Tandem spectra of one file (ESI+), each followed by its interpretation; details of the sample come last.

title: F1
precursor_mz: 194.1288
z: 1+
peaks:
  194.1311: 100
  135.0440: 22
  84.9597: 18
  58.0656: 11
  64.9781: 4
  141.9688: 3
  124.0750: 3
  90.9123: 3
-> Not annotated. Retention 19 s.

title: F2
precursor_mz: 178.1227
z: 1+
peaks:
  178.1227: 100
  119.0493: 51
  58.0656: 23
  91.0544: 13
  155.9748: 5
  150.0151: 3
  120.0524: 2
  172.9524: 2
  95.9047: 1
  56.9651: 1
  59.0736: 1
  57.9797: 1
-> The ion is C11H16NO+. Likely class: Benzene and substituted derivatives. Retention 17 s.
Ranked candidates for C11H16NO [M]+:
(3-formylphenyl)methyl-trimethylazanium, C[N+](C)(C)Cc1cccc(C=O)c1, p=34%
(2-formylphenyl)methyl-trimethylazanium, C[N+](C)(C)Cc1ccccc1C=O, p=27%
trimethyl(phenacyl)azanium, C[N+](C)(C)CC(=O)c1ccccc1, p=16%
(4-formylphenyl)methyl-trimethylazanium, C[N+](C)(C)Cc1ccc(C=O)cc1, p=4%
none of these, p=19%
Peak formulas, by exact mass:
58.0656 C3H8N+ loss of C8H8O
91.0544 C7H7+ loss of C4H9NO
119.0493 C8H7O+ loss of C3H9N
178.1227 C11H16NO+ (precursor)

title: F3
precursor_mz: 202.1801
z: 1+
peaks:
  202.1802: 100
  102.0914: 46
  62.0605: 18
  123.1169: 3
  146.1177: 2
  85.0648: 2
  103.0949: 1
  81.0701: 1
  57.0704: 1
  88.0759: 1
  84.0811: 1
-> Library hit: 4-Hydroxy-1-(2-hydroxyethyl)-2,2,6,6-tetramethylpiperidine; C11H23NO2; [M+H]+; CC1(C)CC(O)CC(C)(C)N1CCO. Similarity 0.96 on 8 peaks. Retention 18 s.
Peak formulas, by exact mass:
62.0605 C2H8NO+ loss of C9H16O
81.0701 C6H9+ loss of C5H15NO2
84.0811 C5H10N+ tetrahydropyridinium (piperidine type)
85.0648 C5H9O+ loss of C6H15NO
88.0759 C4H10NO+ loss of C7H14O
102.0914 C5H12NO+ loss of C6H12O
123.1169 C9H15+ loss of C2H9NO2
146.1177 C7H16NO2+ loss of C4H8
202.1802 C11H24NO2+ (precursor)

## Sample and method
Instrument: Q Exactive
Run type: blank
Method: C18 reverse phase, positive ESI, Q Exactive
Data set: SD Zoo - Rhino fecal samples 2019
Repository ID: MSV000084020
